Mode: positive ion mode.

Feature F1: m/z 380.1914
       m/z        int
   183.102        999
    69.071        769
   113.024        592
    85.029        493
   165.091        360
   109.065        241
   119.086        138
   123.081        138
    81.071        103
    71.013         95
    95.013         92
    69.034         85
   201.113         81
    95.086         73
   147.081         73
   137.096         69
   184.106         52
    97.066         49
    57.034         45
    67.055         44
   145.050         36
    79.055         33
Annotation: Ion C16H30NO9+, likely [M+NH4]+ of C16H26O9; structure open. Confidence 1.00. Collision energy 27.5.
Annotated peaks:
- 201.113 = C10H17O4+
- 183.102 = C10H15O3+
- 165.091 = C10H13O2+
- 147.081 = C10H11O+
- 137.096 = C9H13O+
- 123.081 = C8H11O+
- 119.086 = C9H11+
- 113.024 = C5H5O3+
- 109.065 = C7H9O+
- 97.066 = C6H9O+
- 95.086 = C7H11+
- 95.013 = C5H3O2+
- 85.029 = C4H5O2+
- 81.071 = C6H9+
- 71.013 = C3H3O2+
- 69.071 = C5H9+
- 69.034 = C4H5O+
- 67.055 = C5H7+
- 57.034 = C3H5O+

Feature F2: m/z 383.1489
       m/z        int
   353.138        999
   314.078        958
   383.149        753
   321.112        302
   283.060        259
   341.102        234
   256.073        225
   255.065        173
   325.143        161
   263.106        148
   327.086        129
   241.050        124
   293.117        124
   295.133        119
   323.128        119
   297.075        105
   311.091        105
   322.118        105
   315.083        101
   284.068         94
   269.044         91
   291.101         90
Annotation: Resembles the [M+H-H2O]+ spectrum of Gomisin O (COc1cc2c(c(OC)c1OC)-c1c(cc3c(c1OC)OCO3)CC(C)C(C)C2O, m/z 399.1802); the precursor differs by -CH4. Ion formula C22H23O6+. The scaffold is a hypothesis. Collision energy 27.5.
Annotated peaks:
- 383.149 = C22H23O6+ precursor
- 353.138 = C21H21O5+
- 341.102 = C19H17O6+
- 327.086 = C18H15O6+
- 325.143 = C20H21O4+
- 323.128 = C20H19O4+
- 321.112 = C20H17O4+
- 314.078 = C17H14O6+•
- 311.091 = C18H15O5+
- 297.075 = C17H13O5+
- 295.133 = C19H19O3+
- 293.117 = C19H17O3+
- 291.101 = C19H15O3+
- 283.060 = C16H11O5+
- 269.044 = C15H9O5+
- 263.106 = C18H15O2+
- 256.073 = C15H12O4+•
- 255.065 = C15H11O4+
- 241.050 = C14H9O4+

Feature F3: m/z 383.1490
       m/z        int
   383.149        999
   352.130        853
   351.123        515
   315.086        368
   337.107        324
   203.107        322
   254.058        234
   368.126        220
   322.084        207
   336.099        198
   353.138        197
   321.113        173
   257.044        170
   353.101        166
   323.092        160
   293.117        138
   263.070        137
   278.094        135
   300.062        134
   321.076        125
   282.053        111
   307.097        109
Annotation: Composition C22H23O6+; not identified further. Confidence 1.00. Collision energy 27.5.
Annotated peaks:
- 383.149 = C22H23O6+ precursor
- 368.126 = C21H20O6+•
- 353.138 = C21H21O5+
- 352.130 = C21H20O5+•
- 351.123 = C21H19O5+
- 337.107 = C20H17O5+
- 336.099 = C20H16O5+•
- 323.092 = C19H15O5+
- 322.084 = C19H14O5+•
- 321.113 = C20H17O4+
- 321.076 = C19H13O5+
- 315.086 = C17H15O6+
- 307.097 = C19H15O4+
- 293.117 = C19H17O3+
- 282.053 = C16H10O5+•
- 278.094 = C18H14O3+•
- 263.070 = C17H11O3+
- 257.044 = C14H9O5+
- 254.058 = C15H10O4+•
- 203.107 = C13H15O2+

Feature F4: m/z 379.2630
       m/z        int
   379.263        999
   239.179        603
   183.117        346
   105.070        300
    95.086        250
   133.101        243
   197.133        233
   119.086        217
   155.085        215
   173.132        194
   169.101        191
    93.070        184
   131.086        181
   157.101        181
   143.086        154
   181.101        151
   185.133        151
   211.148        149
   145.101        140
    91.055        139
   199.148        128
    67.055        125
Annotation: Composition C26H35O2+; not identified further. Confidence 0.95. Collision energy 27.5.
Annotated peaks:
- 379.263 = C26H35O2+ precursor
- 239.179 = C18H23+
- 211.148 = C16H19+
- 199.148 = C15H19+
- 197.133 = C15H17+
- 185.133 = C14H17+
- 183.117 = C14H15+
- 181.101 = C14H13+
- 173.132 = C13H17+
- 169.101 = C13H13+
- 157.101 = C12H13+
- 155.085 = C12H11+
- 145.101 = C11H13+
- 143.086 = C11H11+
- 133.101 = C10H13+
- 131.086 = C10H11+
- 119.086 = C9H11+
- 105.070 = C8H9+
- 95.086 = C7H11+
- 93.070 = C7H9+
- 91.055 = C7H7+
- 67.055 = C5H7+

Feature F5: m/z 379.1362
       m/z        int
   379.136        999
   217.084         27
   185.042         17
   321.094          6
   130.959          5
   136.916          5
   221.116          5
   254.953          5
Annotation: Ion C17H24NaO8+, likely [M+Na]+ of C17H24O8; structure open. Confidence 0.94. Collision energy 27.5.
Annotated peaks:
- 379.136 = C17H24NaO8+ precursor
- 321.094 = C14H18NaO7+
- 221.116 = C11H18NaO3+
- 217.084 = C11H14NaO3+
- 185.042 = C6H10NaO5+
- 130.959 = CNaO6+

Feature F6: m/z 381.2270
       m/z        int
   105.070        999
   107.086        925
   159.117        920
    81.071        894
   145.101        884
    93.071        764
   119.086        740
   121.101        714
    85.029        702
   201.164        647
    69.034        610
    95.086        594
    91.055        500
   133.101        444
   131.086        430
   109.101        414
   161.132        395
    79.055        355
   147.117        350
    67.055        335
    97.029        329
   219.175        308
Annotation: Composition C21H33O6+; not identified further. Confidence 0.93. Collision energy 27.5.
Annotated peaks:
- 219.175 = C15H23O+
- 201.164 = C15H21+
- 161.132 = C12H17+
- 159.117 = C12H15+
- 147.117 = C11H15+
- 145.101 = C11H13+
- 133.101 = C10H13+
- 131.086 = C10H11+
- 121.101 = C9H13+
- 119.086 = C9H11+
- 109.101 = C8H13+
- 107.086 = C8H11+
- 105.070 = C8H9+
- 97.029 = C5H5O2+
- 95.086 = C7H11+
- 93.071 = C7H9+
- 91.055 = C7H7+
- 85.029 = C4H5O2+
- 81.071 = C6H9+
- 79.055 = C6H7+
- 69.034 = C4H5O+
- 67.055 = C5H7+

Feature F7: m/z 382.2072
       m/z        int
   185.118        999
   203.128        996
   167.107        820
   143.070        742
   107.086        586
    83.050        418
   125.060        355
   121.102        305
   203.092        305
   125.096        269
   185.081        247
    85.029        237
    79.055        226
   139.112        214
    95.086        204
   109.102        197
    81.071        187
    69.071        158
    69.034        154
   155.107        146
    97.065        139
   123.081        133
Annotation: Ion C16H32NO9+, likely [M+NH4]+ of C16H28O9; structure open. Confidence 0.95. Collision energy 27.5.
Annotated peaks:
- 203.128 = C10H19O4+
- 203.092 = C9H15O5+
- 185.118 = C10H17O3+
- 185.081 = C9H13O4+
- 167.107 = C10H15O2+
- 155.107 = C9H15O2+
- 143.070 = C7H11O3+
- 139.112 = C9H15O+
- 125.096 = C8H13O+
- 125.060 = C7H9O2+
- 123.081 = C8H11O+
- 121.102 = C9H13+
- 109.102 = C8H13+
- 107.086 = C8H11+
- 97.065 = C6H9O+
- 95.086 = C7H11+
- 85.029 = C4H5O2+
- 83.050 = C5H7O+
- 81.071 = C6H9+
- 79.055 = C6H7+
- 69.071 = C5H9+
- 69.034 = C4H5O+

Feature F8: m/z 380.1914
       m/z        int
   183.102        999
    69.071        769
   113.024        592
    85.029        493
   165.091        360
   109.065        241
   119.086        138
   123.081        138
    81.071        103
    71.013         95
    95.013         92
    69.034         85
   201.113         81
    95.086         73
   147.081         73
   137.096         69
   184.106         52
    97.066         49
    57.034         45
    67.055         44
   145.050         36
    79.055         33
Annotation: Ion C16H30NO9+, likely [M+NH4]+ of C16H26O9; structure open. Confidence 1.00. Collision energy 27.5.
Annotated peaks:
- 201.113 = C10H17O4+
- 183.102 = C10H15O3+
- 165.091 = C10H13O2+
- 147.081 = C10H11O+
- 137.096 = C9H13O+
- 123.081 = C8H11O+
- 119.086 = C9H11+
- 113.024 = C5H5O3+
- 109.065 = C7H9O+
- 97.066 = C6H9O+
- 95.086 = C7H11+
- 95.013 = C5H3O2+
- 85.029 = C4H5O2+
- 81.071 = C6H9+
- 71.013 = C3H3O2+
- 69.071 = C5H9+
- 69.034 = C4H5O+
- 67.055 = C5H7+
- 57.034 = C3H5O+

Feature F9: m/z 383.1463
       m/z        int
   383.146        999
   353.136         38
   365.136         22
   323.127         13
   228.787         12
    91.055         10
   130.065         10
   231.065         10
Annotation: Composition C20H24NaO6+; not identified further. Confidence 0.92. Collision energy 27.5.
Annotated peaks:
- 383.146 = C20H24NaO6+ precursor
- 365.136 = C20H22NaO5+
- 353.136 = C19H22NaO5+
- 323.127 = C18H20NaO4+
- 231.065 = C13H11O4+
- 91.055 = C7H7+

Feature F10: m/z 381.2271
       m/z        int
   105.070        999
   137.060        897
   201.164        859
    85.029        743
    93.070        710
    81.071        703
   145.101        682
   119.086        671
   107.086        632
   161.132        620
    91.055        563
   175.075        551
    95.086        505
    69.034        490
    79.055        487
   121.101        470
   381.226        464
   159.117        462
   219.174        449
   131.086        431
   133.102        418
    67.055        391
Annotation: Composition C21H33O6+; not identified further. Confidence 1.00. Collision energy 27.5.
Annotated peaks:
- 381.226 = C21H33O6+ precursor
- 219.174 = C15H23O+
- 201.164 = C15H21+
- 175.075 = C11H11O2+
- 161.132 = C12H17+
- 159.117 = C12H15+
- 145.101 = C11H13+
- 137.060 = C8H9O2+
- 133.102 = C10H13+
- 131.086 = C10H11+
- 121.101 = C9H13+
- 119.086 = C9H11+
- 107.086 = C8H11+
- 105.070 = C8H9+
- 95.086 = C7H11+
- 93.070 = C7H9+
- 91.055 = C7H7+
- 85.029 = C4H5O2+
- 81.071 = C6H9+
- 79.055 = C6H7+
- 69.034 = C4H5O+
- 67.055 = C5H7+

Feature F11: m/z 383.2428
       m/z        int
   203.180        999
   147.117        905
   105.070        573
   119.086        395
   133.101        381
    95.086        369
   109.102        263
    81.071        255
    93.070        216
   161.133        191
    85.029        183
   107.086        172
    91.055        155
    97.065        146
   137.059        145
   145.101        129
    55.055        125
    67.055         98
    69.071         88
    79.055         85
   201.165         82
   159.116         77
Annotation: Composition C21H35O6+; not identified further. Class: Prenol lipids. Confidence 1.00. Collision energy 27.5.
Annotated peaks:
- 203.180 = C15H23+
- 161.133 = C12H17+
- 159.116 = C12H15+
- 147.117 = C11H15+
- 145.101 = C11H13+
- 137.059 = C8H9O2+
- 133.101 = C10H13+
- 119.086 = C9H11+
- 109.102 = C8H13+
- 107.086 = C8H11+
- 105.070 = C8H9+
- 97.065 = C6H9O+
- 95.086 = C7H11+
- 93.070 = C7H9+
- 91.055 = C7H7+
- 85.029 = C4H5O2+
- 81.071 = C6H9+
- 79.055 = C6H7+
- 69.071 = C5H9+
- 67.055 = C5H7+
- 55.055 = C4H7+

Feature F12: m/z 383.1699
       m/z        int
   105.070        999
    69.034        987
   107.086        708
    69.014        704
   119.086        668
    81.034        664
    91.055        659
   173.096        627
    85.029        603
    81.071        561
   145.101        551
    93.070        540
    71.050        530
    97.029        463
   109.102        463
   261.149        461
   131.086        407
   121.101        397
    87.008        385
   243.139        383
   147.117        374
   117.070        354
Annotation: Composition C19H27O8+; not identified further. Confidence 0.93. Collision energy 27.5.
Annotated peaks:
- 261.149 = C16H21O3+
- 243.139 = C16H19O2+
- 173.096 = C12H13O+
- 147.117 = C11H15+
- 145.101 = C11H13+
- 131.086 = C10H11+
- 121.101 = C9H13+
- 119.086 = C9H11+
- 117.070 = C9H9+
- 109.102 = C8H13+
- 107.086 = C8H11+
- 105.070 = C8H9+
- 97.029 = C5H5O2+
- 93.070 = C7H9+
- 91.055 = C7H7+
- 87.008 = C3H3O3+
- 85.029 = C4H5O2+
- 81.071 = C6H9+
- 81.034 = C5H5O+
- 71.050 = C4H7O+
- 69.034 = C4H5O+

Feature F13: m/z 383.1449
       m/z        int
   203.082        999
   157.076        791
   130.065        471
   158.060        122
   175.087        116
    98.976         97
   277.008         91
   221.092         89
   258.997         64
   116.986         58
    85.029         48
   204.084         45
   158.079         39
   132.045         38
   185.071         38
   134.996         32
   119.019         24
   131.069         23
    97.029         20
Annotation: Ion C17H23N2O8+, likely [M+H]+ of C17H22N2O8; structure open. Confidence 0.97. Collision energy 27.5.
Annotated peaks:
- 221.092 = C11H13N2O3+
- 203.082 = C11H11N2O2+
- 175.087 = C10H11N2O+
- 158.060 = C10H8NO+
- 157.076 = C10H9N2+
- 130.065 = C9H8N+
- 85.029 = C4H5O2+
Chance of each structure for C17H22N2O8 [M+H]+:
- 0.10 O=C(O)C1CC2(OC3OC(CO)C(O)C(O)C3O)c3ccccc3NC2N1 (in silico)
- 0.90 other

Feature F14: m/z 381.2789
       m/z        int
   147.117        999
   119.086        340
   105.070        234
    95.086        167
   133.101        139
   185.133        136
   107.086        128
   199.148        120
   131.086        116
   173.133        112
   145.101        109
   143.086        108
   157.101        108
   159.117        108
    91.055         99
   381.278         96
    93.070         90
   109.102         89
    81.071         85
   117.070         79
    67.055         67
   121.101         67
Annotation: Composition C26H37O2+; not identified further. Confidence 0.99. Collision energy 27.5.
Annotated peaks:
- 381.278 = C26H37O2+ precursor
- 199.148 = C15H19+
- 185.133 = C14H17+
- 173.133 = C13H17+
- 159.117 = C12H15+
- 157.101 = C12H13+
- 147.117 = C11H15+
- 145.101 = C11H13+
- 143.086 = C11H11+
- 133.101 = C10H13+
- 131.086 = C10H11+
- 121.101 = C9H13+
- 119.086 = C9H11+
- 117.070 = C9H9+
- 109.102 = C8H13+
- 107.086 = C8H11+
- 105.070 = C8H9+
- 95.086 = C7H11+
- 93.070 = C7H9+
- 91.055 = C7H7+
- 81.071 = C6H9+
- 67.055 = C5H7+

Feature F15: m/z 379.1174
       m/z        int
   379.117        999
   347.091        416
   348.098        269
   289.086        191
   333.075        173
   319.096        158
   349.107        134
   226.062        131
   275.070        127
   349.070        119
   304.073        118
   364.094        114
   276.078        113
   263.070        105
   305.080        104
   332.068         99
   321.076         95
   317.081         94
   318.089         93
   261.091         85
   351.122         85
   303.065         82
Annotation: Composition C22H19O6+; not identified further. Confidence 0.91. Collision energy 27.5.
Annotated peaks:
- 379.117 = C22H19O6+ precursor
- 364.094 = C21H16O6+•
- 351.122 = C21H19O5+
- 349.107 = C21H17O5+
- 347.091 = C21H15O5+
- 333.075 = C20H13O5+
- 332.068 = C20H12O5+•
- 321.076 = C19H13O5+
- 318.089 = C20H14O4+•
- 317.081 = C20H13O4+
- 304.073 = C19H12O4+•
- 303.065 = C19H11O4+
- 289.086 = C19H13O3+
- 276.078 = C18H12O3+•
- 275.070 = C18H11O3+
- 263.070 = C17H11O3+
- 261.091 = C18H13O2+
- 226.062 = C14H10O3+•

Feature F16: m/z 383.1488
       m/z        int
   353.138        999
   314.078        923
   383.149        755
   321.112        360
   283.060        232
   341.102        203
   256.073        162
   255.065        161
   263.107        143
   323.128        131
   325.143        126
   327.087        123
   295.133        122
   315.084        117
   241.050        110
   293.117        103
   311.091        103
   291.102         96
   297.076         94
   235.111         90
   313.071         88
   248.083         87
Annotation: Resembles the [M+H-H2O]+ spectrum of Gomisin O (COc1cc2c(c(OC)c1OC)-c1c(cc3c(c1OC)OCO3)CC(C)C(C)C2O, m/z 399.1802); the precursor differs by -CH4. Ion formula C22H23O6+. The formula is firmer than the structure. Collision energy 27.5.
Annotated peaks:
- 383.149 = C22H23O6+ precursor
- 353.138 = C21H21O5+
- 341.102 = C19H17O6+
- 327.087 = C18H15O6+
- 323.128 = C20H19O4+
- 321.112 = C20H17O4+
- 314.078 = C17H14O6+•
- 313.071 = C17H13O6+
- 311.091 = C18H15O5+
- 297.076 = C17H13O5+
- 295.133 = C19H19O3+
- 293.117 = C19H17O3+
- 291.102 = C19H15O3+
- 283.060 = C16H11O5+
- 263.107 = C18H15O2+
- 256.073 = C15H12O4+•
- 255.065 = C15H11O4+
- 241.050 = C14H9O4+

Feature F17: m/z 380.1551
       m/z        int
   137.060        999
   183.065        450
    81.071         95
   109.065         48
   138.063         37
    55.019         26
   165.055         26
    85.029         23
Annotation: Ion C15H26NO10+, likely [M+NH4]+ of C15H22O10; structure open. Confidence 0.99. Collision energy 27.5.
Annotated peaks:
- 183.065 = C9H11O4+
- 137.060 = C8H9O2+
- 109.065 = C7H9O+
- 81.071 = C6H9+
Chance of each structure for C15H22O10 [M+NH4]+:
- 0.07 Antirrhinoside, CC12OC1C(O)C1(O)C=COC(OC3OC(CO)C(O)C(O)C3O)C12
- 0.05 catalpol, OCC1OC(OC2OC=CC3C(O)C4OC4(CO)C23)C(O)C(O)C1O
- 0.88 other

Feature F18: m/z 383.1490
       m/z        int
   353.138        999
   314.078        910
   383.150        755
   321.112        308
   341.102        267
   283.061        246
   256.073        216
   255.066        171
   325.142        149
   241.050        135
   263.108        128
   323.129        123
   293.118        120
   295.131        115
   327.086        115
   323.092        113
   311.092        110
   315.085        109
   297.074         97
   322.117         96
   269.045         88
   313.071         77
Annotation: Composition C22H23O6+; not identified further. Class: Tannins. Confidence 1.00. Collision energy 27.5.
Annotated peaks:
- 383.150 = C22H23O6+ precursor
- 353.138 = C21H21O5+
- 341.102 = C19H17O6+
- 327.086 = C18H15O6+
- 323.129 = C20H19O4+
- 323.092 = C19H15O5+
- 321.112 = C20H17O4+
- 314.078 = C17H14O6+•
- 313.071 = C17H13O6+
- 311.092 = C18H15O5+
- 293.118 = C19H17O3+
- 283.061 = C16H11O5+
- 269.045 = C15H9O5+
- 263.108 = C18H15O2+
- 256.073 = C15H12O4+•
- 255.066 = C15H11O4+
- 241.050 = C14H9O4+

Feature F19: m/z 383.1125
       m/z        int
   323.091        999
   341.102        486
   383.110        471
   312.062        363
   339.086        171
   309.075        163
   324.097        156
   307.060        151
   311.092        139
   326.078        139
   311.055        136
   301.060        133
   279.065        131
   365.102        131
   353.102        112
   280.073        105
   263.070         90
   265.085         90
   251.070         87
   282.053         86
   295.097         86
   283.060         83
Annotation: Composition C21H19O7+; not identified further. Confidence 0.98. Collision energy 27.5.
Annotated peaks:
- 383.110 = C21H19O7+ precursor
- 365.102 = C21H17O6+
- 353.102 = C20H17O6+
- 341.102 = C19H17O6+
- 339.086 = C19H15O6+
- 326.078 = C18H14O6+•
- 323.091 = C19H15O5+
- 312.062 = C17H12O6+•
- 311.092 = C18H15O5+
- 311.055 = C17H11O6+
- 309.075 = C18H13O5+
- 307.060 = C18H11O5+
- 295.097 = C18H15O4+
- 283.060 = C16H11O5+
- 280.073 = C17H12O4+•
- 279.065 = C17H11O4+
- 263.070 = C17H11O3+
- 251.070 = C16H11O3+

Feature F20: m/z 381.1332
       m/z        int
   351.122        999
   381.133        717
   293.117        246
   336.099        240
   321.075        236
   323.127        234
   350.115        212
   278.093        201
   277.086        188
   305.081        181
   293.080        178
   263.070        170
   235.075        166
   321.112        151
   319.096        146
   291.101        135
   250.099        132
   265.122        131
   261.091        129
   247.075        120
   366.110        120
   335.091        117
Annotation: Composition C22H21O6+; not identified further. Confidence 0.97. Collision energy 27.5.
Annotated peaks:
- 381.133 = C22H21O6+ precursor
- 366.110 = C21H18O6+•
- 351.122 = C21H19O5+
- 350.115 = C21H18O5+•
- 335.091 = C20H15O5+
- 321.112 = C20H17O4+
- 305.081 = C19H13O4+
- 293.080 = C18H13O4+
- 277.086 = C18H13O3+
- 263.070 = C17H11O3+
- 261.091 = C18H13O2+
- 250.099 = C17H14O2+•
- 247.075 = C17H11O2+
- 235.075 = C16H11O2+

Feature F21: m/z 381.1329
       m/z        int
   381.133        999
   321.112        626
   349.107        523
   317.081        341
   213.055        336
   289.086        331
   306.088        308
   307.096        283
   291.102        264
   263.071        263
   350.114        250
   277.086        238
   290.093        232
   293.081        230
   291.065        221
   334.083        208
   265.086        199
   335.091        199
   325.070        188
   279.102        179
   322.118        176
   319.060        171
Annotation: Composition C22H21O6+; not identified further. Confidence 0.99. Collision energy 27.5.
Annotated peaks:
- 381.133 = C22H21O6+ precursor
- 349.107 = C21H17O5+
- 325.070 = C18H13O6+
- 321.112 = C20H17O4+
- 319.060 = C19H11O5+
- 317.081 = C20H13O4+
- 307.096 = C19H15O4+
- 306.088 = C19H14O4+•
- 293.081 = C18H13O4+
- 291.102 = C19H15O3+
- 291.065 = C18H11O4+
- 290.093 = C19H14O3+•
- 289.086 = C19H13O3+
- 279.102 = C18H15O3+
- 277.086 = C18H13O3+
- 265.086 = C17H13O3+
- 263.071 = C17H11O3+
- 213.055 = C13H9O3+

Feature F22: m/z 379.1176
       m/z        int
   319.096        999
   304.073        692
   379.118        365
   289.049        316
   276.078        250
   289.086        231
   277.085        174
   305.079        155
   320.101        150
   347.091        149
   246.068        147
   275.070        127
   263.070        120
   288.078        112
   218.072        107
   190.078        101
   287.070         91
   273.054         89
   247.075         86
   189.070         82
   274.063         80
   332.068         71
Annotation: Composition C22H19O6+; not identified further. Confidence 0.97. Collision energy 27.5.
Annotated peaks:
- 379.118 = C22H19O6+ precursor
- 347.091 = C21H15O5+
- 319.096 = C20H15O4+
- 304.073 = C19H12O4+•
- 289.086 = C19H13O3+
- 288.078 = C19H12O3+•
- 287.070 = C19H11O3+
- 277.085 = C18H13O3+
- 276.078 = C18H12O3+•
- 275.070 = C18H11O3+
- 263.070 = C17H11O3+
- 247.075 = C17H11O2+
- 246.068 = C17H10O2+•
- 218.072 = C16H10O+•
- 190.078 = C15H10+•
- 189.070 = C15H9+

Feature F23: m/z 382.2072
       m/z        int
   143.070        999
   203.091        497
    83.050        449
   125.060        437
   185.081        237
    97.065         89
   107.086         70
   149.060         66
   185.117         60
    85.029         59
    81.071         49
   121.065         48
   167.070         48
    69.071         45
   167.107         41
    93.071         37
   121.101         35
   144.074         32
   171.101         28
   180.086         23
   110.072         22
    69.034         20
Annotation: Ion C16H32NO9+, likely [M+NH4]+ of C16H28O9; structure open. Confidence 0.99. Collision energy 27.5.
Annotated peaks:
- 203.091 = C9H15O5+
- 185.117 = C10H17O3+
- 185.081 = C9H13O4+
- 167.107 = C10H15O2+
- 167.070 = C9H11O3+
- 149.060 = C9H9O2+
- 143.070 = C7H11O3+
- 125.060 = C7H9O2+
- 121.065 = C8H9O+
- 107.086 = C8H11+
- 97.065 = C6H9O+
- 85.029 = C4H5O2+
- 83.050 = C5H7O+
- 81.071 = C6H9+
- 69.071 = C5H9+

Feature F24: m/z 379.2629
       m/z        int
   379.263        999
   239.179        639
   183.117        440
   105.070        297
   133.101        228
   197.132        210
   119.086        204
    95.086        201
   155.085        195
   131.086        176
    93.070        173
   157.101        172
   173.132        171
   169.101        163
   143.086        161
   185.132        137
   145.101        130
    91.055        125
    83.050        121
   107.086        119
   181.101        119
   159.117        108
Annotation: Composition C26H35O2+; not identified further. Confidence 0.95. Collision energy 27.5.
Annotated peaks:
- 379.263 = C26H35O2+ precursor
- 239.179 = C18H23+
- 197.132 = C15H17+
- 185.132 = C14H17+
- 183.117 = C14H15+
- 181.101 = C14H13+
- 173.132 = C13H17+
- 169.101 = C13H13+
- 159.117 = C12H15+
- 157.101 = C12H13+
- 155.085 = C12H11+
- 145.101 = C11H13+
- 143.086 = C11H11+
- 133.101 = C10H13+
- 131.086 = C10H11+
- 119.086 = C9H11+
- 107.086 = C8H11+
- 105.070 = C8H9+
- 95.086 = C7H11+
- 93.070 = C7H9+
- 91.055 = C7H7+
- 83.050 = C5H7O+

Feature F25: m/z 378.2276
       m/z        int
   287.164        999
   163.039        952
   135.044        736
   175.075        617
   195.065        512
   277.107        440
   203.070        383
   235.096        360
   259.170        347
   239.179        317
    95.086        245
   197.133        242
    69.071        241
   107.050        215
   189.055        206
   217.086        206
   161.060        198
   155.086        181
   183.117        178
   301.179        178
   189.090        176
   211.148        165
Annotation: Ion C21H32NO5+, likely [M+NH4]+ of C21H28O5; structure open. Confidence 0.96. Collision energy 27.5.
Annotated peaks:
- 287.164 = C18H23O3+
- 277.107 = C15H17O5+
- 259.170 = C17H23O2+
- 239.179 = C18H23+
- 235.096 = C13H15O4+
- 217.086 = C13H13O3+
- 211.148 = C16H19+
- 203.070 = C12H11O3+
- 197.133 = C15H17+
- 195.065 = C10H11O4+
- 189.090 = C12H13O2+
- 189.055 = C11H9O3+
- 183.117 = C14H15+
- 175.075 = C11H11O2+
- 163.039 = C9H7O3+
- 161.060 = C10H9O2+
- 155.086 = C12H11+
- 135.044 = C8H7O2+
- 107.050 = C7H7O+
- 95.086 = C7H11+
- 69.071 = C5H9+

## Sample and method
Organism listed for the study: Schisandra chinensis
Mass spectrometer: Q Exactive
Dataset: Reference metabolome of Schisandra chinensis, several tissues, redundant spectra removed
